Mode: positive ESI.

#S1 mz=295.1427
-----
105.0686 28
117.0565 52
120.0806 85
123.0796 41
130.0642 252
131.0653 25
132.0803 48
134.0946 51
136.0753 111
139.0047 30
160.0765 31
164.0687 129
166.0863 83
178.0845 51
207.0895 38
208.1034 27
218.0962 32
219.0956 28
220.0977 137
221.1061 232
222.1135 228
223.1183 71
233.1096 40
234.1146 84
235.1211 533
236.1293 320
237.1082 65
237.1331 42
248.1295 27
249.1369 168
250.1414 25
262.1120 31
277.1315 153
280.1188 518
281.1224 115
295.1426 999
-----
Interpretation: Ion formula C18H19N2O2+; adduct and structure open. Confidence 0.99. Observed at 333 s.

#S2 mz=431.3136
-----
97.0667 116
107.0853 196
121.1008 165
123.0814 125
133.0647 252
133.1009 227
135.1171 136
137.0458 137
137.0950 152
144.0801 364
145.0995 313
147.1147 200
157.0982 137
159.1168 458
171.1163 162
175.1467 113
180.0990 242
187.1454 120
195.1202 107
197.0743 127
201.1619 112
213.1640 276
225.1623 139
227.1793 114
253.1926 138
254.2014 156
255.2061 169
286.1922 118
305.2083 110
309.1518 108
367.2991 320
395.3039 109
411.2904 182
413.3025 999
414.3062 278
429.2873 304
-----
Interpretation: Ion formula C27H43O4+; adduct and structure open. Confidence 0.95. Observed at 359 s.

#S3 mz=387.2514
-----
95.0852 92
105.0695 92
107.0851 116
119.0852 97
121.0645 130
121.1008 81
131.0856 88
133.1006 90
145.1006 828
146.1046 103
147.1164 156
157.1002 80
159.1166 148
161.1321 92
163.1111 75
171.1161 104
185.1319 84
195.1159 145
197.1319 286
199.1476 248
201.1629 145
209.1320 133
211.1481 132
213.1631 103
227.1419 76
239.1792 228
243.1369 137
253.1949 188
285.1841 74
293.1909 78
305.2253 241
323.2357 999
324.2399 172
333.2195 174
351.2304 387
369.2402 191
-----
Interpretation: Level 3: related to the [M+H-H2O]+ ion of 3-alpha-7-beta-12-keto, CC(CCC(=O)O)C1CCC2C3C(O)CC4CC(O)CCC4(C)C3CC(=O)C12C, with -H2 (-2.0157 Da). Ion formula C24H35O4+. Treat the relationship as a lead only. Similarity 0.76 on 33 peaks. Observed at 360 s.

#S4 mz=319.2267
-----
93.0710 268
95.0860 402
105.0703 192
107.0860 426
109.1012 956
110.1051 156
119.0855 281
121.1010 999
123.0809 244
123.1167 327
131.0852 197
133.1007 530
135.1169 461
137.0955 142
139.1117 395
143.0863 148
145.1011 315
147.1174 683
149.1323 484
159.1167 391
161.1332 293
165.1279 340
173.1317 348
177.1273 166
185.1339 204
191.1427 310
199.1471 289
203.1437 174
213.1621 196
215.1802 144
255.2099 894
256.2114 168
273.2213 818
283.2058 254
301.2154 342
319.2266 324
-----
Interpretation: Ion formula C20H31O3+; adduct and structure open. Likely class: Prenol lipids. Confidence 1.00. Observed at 381 s.

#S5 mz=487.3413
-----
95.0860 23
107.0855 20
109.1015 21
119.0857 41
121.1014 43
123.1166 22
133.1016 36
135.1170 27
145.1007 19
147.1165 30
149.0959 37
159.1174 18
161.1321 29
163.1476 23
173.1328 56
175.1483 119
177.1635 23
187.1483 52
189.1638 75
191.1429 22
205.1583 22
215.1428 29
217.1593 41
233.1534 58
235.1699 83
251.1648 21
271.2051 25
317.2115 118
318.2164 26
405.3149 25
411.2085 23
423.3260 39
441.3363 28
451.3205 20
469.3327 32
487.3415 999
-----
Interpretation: Ion formula C30H47O5+; adduct and structure open. Confidence 1.00. Observed at 383 s.

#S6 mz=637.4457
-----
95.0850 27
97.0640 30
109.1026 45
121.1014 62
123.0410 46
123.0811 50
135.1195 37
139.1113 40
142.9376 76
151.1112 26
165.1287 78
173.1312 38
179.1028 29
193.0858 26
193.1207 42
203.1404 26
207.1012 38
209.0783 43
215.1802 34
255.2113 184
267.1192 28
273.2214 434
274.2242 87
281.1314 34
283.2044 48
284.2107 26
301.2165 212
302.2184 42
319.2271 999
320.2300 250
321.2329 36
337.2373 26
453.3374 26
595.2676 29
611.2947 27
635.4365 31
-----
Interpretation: Ion formula C40H61O6+; adduct and structure open. Confidence 1.00. Observed at 383 s.

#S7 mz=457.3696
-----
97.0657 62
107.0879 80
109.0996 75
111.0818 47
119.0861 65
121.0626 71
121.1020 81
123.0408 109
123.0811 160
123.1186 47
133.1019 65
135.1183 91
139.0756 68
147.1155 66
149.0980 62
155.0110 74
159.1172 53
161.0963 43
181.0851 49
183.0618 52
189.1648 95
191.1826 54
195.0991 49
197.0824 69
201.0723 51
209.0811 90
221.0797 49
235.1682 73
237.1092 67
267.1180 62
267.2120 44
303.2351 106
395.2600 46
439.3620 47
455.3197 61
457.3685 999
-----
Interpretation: Ion formula C30H49O3+; adduct and structure open. Confidence 0.96. Observed at 420 s.

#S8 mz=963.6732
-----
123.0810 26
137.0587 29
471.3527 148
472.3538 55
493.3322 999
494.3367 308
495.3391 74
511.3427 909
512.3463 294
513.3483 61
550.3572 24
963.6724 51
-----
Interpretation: Ion formula C60H92NaO8+; adduct and structure open. Confidence 0.98. Observed at 440 s.

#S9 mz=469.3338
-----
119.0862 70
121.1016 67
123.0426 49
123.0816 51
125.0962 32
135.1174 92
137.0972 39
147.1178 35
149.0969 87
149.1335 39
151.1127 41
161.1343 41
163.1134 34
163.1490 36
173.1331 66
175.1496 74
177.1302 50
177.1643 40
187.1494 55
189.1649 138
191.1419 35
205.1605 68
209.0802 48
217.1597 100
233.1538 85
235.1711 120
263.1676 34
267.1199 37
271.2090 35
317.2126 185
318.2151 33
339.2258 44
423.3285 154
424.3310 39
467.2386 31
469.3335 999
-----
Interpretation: Ion formula C30H45O4+; adduct and structure open. Confidence 1.00. Observed at 457 s.

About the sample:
Organism: Homo sapiens
Acquired on: maXis
Extract: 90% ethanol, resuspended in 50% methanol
Material: feces (swab extract)
Method: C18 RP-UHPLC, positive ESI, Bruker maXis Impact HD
Data set: feeding study
Tags: human, fecal, swab wash test
